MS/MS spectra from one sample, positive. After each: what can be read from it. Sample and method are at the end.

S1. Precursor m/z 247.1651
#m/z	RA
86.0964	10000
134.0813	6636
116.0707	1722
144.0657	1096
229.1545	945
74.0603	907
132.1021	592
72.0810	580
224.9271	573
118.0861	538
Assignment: Ion formula C11H23N2O4+; adduct and structure open. Likely class: Carboxylic acids and derivatives. RT 1.0 min.
Fragment ions: 72.0810 C4H10N+ (loss of C7H13NO4); 74.0603 C3H8NO+ (loss of C8H15NO3); 86.0964 C5H12N+ (loss of C6H11NO4); 116.0707 C5H10NO2+ (loss of C6H13NO2); 118.0861 C5H12NO2+ (loss of C6H11NO2); 132.1021 C6H14NO2+ (loss of C5H9NO2); 134.0813 C5H12NO3+ (loss of C6H11NO); 144.0657 C6H10NO3+ (loss of C5H13NO); 229.1545 C11H21N2O3+ (loss of H2O)

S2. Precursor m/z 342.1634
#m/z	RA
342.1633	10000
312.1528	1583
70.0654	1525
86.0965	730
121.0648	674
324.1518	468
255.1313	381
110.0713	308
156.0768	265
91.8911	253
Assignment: Ion C13H25N3NaO6+, likely [M+Na]+ of C13H25N3O6; structure open. RT 1.0 min.
Fragment ions: 70.0654 C4H8N+; 86.0965 C5H12N+; 110.0713 C5H8N3+; 121.0648 C8H9O+; 156.0768 C6H10N3O2+ (loss of C7H15NaO4); 255.1313 C10H20N2NaO4+ (loss of C3H5NO2); 312.1528 C12H23N3NaO5+ (loss of CH2O); 342.1633 precursor

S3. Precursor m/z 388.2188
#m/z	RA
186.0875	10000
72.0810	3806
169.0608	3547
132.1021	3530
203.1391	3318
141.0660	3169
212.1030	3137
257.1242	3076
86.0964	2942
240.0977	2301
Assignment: Ion C16H30N5O6+, likely [M+H]+ of C16H29N5O6; structure open. RT 1.0 min.
Fragment ions: 72.0810 C4H10N+; 86.0964 C5H12N+; 132.1021 C6H14NO2+; 141.0660 C6H9N2O2+; 169.0608 C7H9N2O3+; 186.0875 C7H12N3O3+; 203.1391 C9H19N2O3+ (loss of C7H11N3O3); 212.1030 C9H14N3O3+ (loss of C7H16N2O3); 240.0977 C10H14N3O4+ (loss of C6H16N2O2); 257.1242 C10H17N4O4+ (loss of C6H13NO2)

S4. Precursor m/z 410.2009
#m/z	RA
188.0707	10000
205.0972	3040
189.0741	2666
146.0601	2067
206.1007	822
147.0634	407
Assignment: Ion C16H29N5NaO6+, likely [M+Na]+ of C16H29N5O6; structure open. This ion alone may not settle the call. RT 1.0 min.
Fragment ions: 146.0601 C9H8NO+; 188.0707 C11H10NO2+; 205.0972 C11H13N2O2+

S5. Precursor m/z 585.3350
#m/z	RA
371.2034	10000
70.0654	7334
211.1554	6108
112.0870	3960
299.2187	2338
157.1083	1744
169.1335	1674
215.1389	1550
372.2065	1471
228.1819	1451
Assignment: Ion C25H45N8O8+, likely [M+H]+ of C25H44N8O8; structure open. Likely class: Polypeptides. RT 1.1 min.
Fragment ions: 70.0654 C4H8N+; 112.0870 C5H10N3+; 157.1083 C6H13N4O+; 169.1335 C9H17N2O+; 211.1554 C10H19N4O+; 215.1389 C10H19N2O3+; 228.1819 C10H22N5O+; 299.2187 C13H27N6O2+; 371.2034 C15H27N6O5+
Structure candidates for C25H44N8O8 [M+H]+, most likely first: CC(C)C(NC(=O)C1CCCN1C(=O)C(CC(=O)O)NC(=O)C(NC(=O)C(N)CCCNC(=N)N)C(C)C)C(=O)O (in silico) (16%); something else (84%)

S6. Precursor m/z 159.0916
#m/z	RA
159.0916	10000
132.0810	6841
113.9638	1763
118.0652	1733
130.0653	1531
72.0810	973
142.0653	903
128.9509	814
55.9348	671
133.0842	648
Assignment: Ion formula C10H11N2+; adduct and structure open. RT 1.1 min.
Fragment ions: 118.0652 C8H8N+ (loss of C2H3N); 130.0653 C9H8N+ (loss of CH3N); 132.0810 C9H10N+ (loss of HCN); 142.0653 C10H8N+ (loss of NH3); 159.0916 precursor

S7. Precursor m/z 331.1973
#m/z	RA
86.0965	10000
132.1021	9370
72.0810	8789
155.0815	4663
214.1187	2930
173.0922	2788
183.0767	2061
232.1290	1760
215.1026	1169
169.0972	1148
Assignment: Ion C14H27N4O5+, likely [M+H]+ of C14H26N4O5; structure open. RT 1.1 min.
Fragment ions: 72.0810 C4H10N+; 86.0965 C5H12N+; 132.1021 C6H14NO2+ (loss of C8H13N3O3); 155.0815 C7H11N2O2+ (loss of C7H16N2O3); 169.0972 C8H13N2O2+ (loss of C6H14N2O3); 173.0922 C7H13N2O3+ (loss of C7H14N2O2); 183.0767 C8H11N2O3+ (loss of C6H16N2O2); 214.1187 C9H16N3O3+ (loss of C5H11NO2); 215.1026 C9H15N2O4+ (loss of C5H12N2O); 232.1290 C9H18N3O4+ (loss of C5H9NO)

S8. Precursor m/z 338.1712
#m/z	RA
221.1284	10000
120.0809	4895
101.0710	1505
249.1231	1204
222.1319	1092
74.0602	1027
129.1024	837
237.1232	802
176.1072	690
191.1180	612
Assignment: Ion formula C16H24N3O5+; adduct and structure open. RT 1.1 min.
Fragment ions: 74.0602 C3H8NO+; 101.0710 C4H9N2O+; 120.0809 C8H10N+; 129.1024 C6H13N2O+; 176.1072 C11H14NO+ (loss of C5H10N2O4); 191.1180 C11H15N2O+ (loss of C5H9NO4); 221.1284 C12H17N2O2+ (loss of C4H7NO3); 237.1232 C12H17N2O3+ (loss of C4H7NO2); 249.1231 C13H17N2O3+ (loss of C3H7NO2)

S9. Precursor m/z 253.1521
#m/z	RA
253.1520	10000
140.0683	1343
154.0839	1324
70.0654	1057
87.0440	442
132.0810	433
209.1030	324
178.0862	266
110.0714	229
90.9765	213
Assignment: Ion C11H22N2NaO3+, likely [M+Na]+ of C11H22N2O3; structure open. Likely class: Carboxylic acids and derivatives. RT 1.1 min.
Fragment ions: 70.0654 C4H8N+ (loss of C7H14NNaO3); 87.0440 C4H7O2+ (loss of C7H15N2NaO); 132.0810 C9H10N+ (loss of C2H12NNaO3); 140.0683 C5H11NNaO2+ (loss of C6H11NO); 154.0839 C6H13NNaO2+ (loss of C5H9NO); 253.1520 precursor
Structure candidates for C11H22N2O3 [M+Na]+, most likely first: Leucylvaline, CC(C)CC(N)C(=O)NC(C(=O)O)C(C)C (6%); Valylleucine, CC(C)CC(NC(=O)C(N)C(C)C)C(=O)O (6%); ValylIsoleucine, CCC(C)C(NC(=O)C(N)C(C)C)C(=O)O (6%); something else (82%)

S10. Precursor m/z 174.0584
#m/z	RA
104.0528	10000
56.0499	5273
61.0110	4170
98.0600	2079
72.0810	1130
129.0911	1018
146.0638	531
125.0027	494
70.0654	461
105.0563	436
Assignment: [M+H-H2O]+, C7H13NO3S, CSCCC(N=C(C)O)C(=O)O, N-acetyl-dl-methionine [level 2]. (Organic acids and derivatives > Carboxylic acids and derivatives). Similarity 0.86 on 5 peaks. RT 1.2 min.
Fragment ions: 56.0499 C3H6N+ (loss of C4H6O2S); 61.0110 C2H5S+ (loss of C5H7NO2); 98.0600 C5H8NO+ (loss of C2H4OS); 104.0528 C4H10NS+ (loss of C3H2O2); 146.0638 C6H12NOS+ (loss of CO)

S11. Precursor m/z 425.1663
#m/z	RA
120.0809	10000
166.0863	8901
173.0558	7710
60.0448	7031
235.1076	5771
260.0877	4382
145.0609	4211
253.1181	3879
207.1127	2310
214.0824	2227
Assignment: Ion C18H25N4O8+, likely [M+H]+ of C18H24N4O8; structure open. Likely class: Polypeptides. RT 1.2 min.
Fragment ions: 60.0448 C2H6NO+; 120.0809 C8H10N+; 145.0609 C5H9N2O3+; 166.0863 C9H12NO2+; 173.0558 C6H9N2O4+; 207.1127 C11H15N2O2+; 214.0824 C8H12N3O4+; 235.1076 C12H15N2O3+ (loss of C6H10N2O5); 253.1181 C12H17N2O4+ (loss of C6H8N2O4); 260.0877 C9H14N3O6+ (loss of C9H11NO2)
Structure candidates for C18H24N4O8 [M+H]+, most likely first: NC(CC(=O)O)C(=O)NCC(=O)NC(CO)C(=O)NC(Cc1ccccc1)C(=O)O (in silico) (5%); NCC(=O)NC(CC(=O)O)C(=O)NC(CO)C(=O)NC(Cc1ccccc1)C(=O)O (in silico) (5%); something else (90%)

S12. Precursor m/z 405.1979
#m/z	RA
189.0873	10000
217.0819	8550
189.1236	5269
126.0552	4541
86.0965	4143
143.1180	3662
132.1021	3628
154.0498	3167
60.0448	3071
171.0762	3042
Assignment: Ion C16H29N4O8+, likely [M+H]+ of C16H28N4O8; structure open. Likely class: Polypeptides. RT 1.3 min.
Fragment ions: 60.0448 C2H6NO+; 86.0965 C5H12N+; 126.0552 C6H8NO2+; 132.1021 C6H14NO2+; 143.1180 C7H15N2O+; 154.0498 C7H8NO3+; 171.0762 C7H11N2O3+; 189.0873 C7H13N2O4+; 189.1236 C8H17N2O3+; 217.0819 C8H13N2O5+ (loss of C8H16N2O3)
Structure candidates for C16H28N4O8 [M+H]+, most likely first: CC(C)CC(NC(=O)CNC(=O)C(CCC(=O)O)NC(=O)C(N)CO)C(=O)O (in silico) (7%); CCC(C)C(NC(=O)CNC(=O)C(CCC(=O)O)NC(=O)C(N)CO)C(=O)O (in silico) (3%); something else (90%)

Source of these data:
Organism or sample type: Homo sapiens
Acquired on: Q Exactive
Study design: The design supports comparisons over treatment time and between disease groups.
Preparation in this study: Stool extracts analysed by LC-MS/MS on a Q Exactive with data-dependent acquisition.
Clinical group: inflammatory bowel disease
Material: feces
Time: week 0
Title: Untargeted Metabolomics Samples UCSD
Repository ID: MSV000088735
